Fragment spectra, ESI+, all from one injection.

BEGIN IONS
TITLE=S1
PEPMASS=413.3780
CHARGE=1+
89.0555 150
95.0873 179 C7H11+
109.1026 151 C8H13+
111.1148 125
131.0853 100 C10H11+
159.1172 124 C12H15+
161.1328 96 C12H17+
162.1322 49
165.1775 145
171.1162 145 C13H15+
173.1310 102 C13H17+
175.1429 165
187.1481 56 C14H19+
191.1440 137 C13H19O+
199.1519 111
213.1548 120
243.2042 29
247.2408 43 C18H31+
253.0370 36
261.2646 100
269.0333 96
273.2660 125
301.1341 93
395.3138 108
395.3697 452 C29H47+
396.3736 235
396.4890 74
411.3535 26
413.3744 999 C29H49O+ (precursor)
END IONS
The ion is C29H49O+. It comes off at 8.4 min.
Ranked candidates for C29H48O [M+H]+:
24-Methylenelophenol, C=C(CCC(C)C1CCC2C3=CCC4C(C)C(O)CCC4(C)C3CCC21C)C(C)C 0.15
CC(C)C(C)CCC(C)C1CCC2C3=CC=C4C(C)C(O)CCC4(C)C3CCC21C 0.07
CC(C)CCCC(C)C1CCC2C3=CC=C4CCC(O)CCC4(C)C(CCC21C)C3 0.04
other 0.74

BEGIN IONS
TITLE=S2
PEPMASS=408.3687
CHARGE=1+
85.1002 35
89.0594 113
89.0751 26
107.0680 23
108.0692 23
121.1071 34
133.0867 106
137.0988 44
138.9906 21
140.0468 41
141.1655 23
151.1061 21
161.1153 25
169.1900 20
171.0252 20
177.1120 81
192.0275 22
195.1224 999 C8H19O5+
195.1760 20
196.1250 112
197.1218 45
233.0414 26
257.2578 24
315.2894 46 C19H39O3+
316.2886 28
326.7050 21
331.2412 26
345.1906 24
360.0751 21
389.2981 15
391.3402 350 C22H47O5+
392.3385 41 C21H46NO5+
393.1768 30
393.3468 17
396.0670 23
408.3711 23 C22H50NO5+ (precursor)
END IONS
Likely formula C22H46O5 ([M+NH4]+, ion C22H50NO5+). It comes off at 7.3 min.
Ranked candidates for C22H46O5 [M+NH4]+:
2-[2-[2-(2-tetradecoxyethoxy)ethoxy]ethoxy]ethanol, CCCCCCCCCCCCCCOCCOCCOCCOCCO 0.50
other 0.50

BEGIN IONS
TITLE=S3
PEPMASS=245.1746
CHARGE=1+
97.0986 102
111.1219 79
139.1112 325 C9H15O+
203.1277 999 C10H19O4+
203.9191 58
204.1292 202
235.0817 92
END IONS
Likely formula C13H24O4 ([M+H]+, ion C13H25O4+). It comes off at 5.0 min.

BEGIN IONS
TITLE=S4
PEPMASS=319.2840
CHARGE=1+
85.1016 29 C6H13+
87.0466 18
89.0589 437
90.0639 29
99.1159 21 C7H15+
107.0701 139 C4H11O3+
113.1274 28
133.0858 264
151.0956 999 C6H15O4+
151.9457 17
152.0999 65
169.1955 67
173.1331 46
226.1223 30
245.2267 21
250.0992 31
257.2516 23
271.1168 35
297.1540 46
298.2333 39
301.2174 17
317.2059 90
319.2867 359 C18H39O4+ (precursor)
END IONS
[M+H]+ of C18H38O4. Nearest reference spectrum Triethylene Glycol Monododecyl Ether, CCCCCCCCCCCCOCCOCCOCCO; the fit is partial, so an isomer is as likely. Chain isomers are possible. It comes off at 6.0 min.

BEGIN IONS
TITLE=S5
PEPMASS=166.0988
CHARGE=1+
80.9475 48
108.0778 8
124.0859 230 C6H10N3+
125.0710 41 C6H9N2O+
126.0991 58
148.0857 103 C8H10N3+
166.0978 999 C8H12N3O+ (precursor)
END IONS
Likely formula C8H11N3O ([M+H]+, ion C8H12N3O+). It comes off at 9.9 min.

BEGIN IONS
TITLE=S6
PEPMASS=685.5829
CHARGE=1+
240.2321 999 C15H30NO+
241.2355 204
242.2402 26
303.1083 12
343.2948 680 C19H39N2O3+
344.2986 103
345.3003 19
365.2766 64
366.2804 16
402.8705 11
440.2477 12
685.5815 405 C38H77N4O6+ (precursor)
END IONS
The ion is C38H77N4O6+. It comes off at 4.7 min.

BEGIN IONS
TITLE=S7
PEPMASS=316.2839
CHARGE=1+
83.0482 35
91.0559 47 C7H7+
93.0567 43
93.0718 40
95.0850 29
96.0785 34
105.0340 55
108.0825 40
109.0994 50 C8H13+
123.0825 43
123.1206 29
149.0597 109
172.1638 54
197.2022 33
201.1608 31
227.2206 36
241.0807 34
250.2537 197 C17H32N+
251.2508 45
252.2532 31
259.1227 29
260.2425 129
263.2325 34
266.9498 37
267.1283 36
278.2451 98
280.2625 999 C18H34NO+
280.3417 33
281.2661 125
295.0130 30
297.8967 28
298.2732 274 C18H36NO2+
300.2841 28
305.1295 39
308.6636 36
316.2798 143
END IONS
The ion is C18H38NO3+. It comes off at 4.8 min.

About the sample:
Organism: Homo sapiens
MS platform: maXis
Clinical group: healthy
Extract: ethanol-water 1:1
Method: C18 reverse phase, ESI positive, maXis
Material: facial skin swab
Data set: Shiseido skin samples
Tags: skin, beauty products
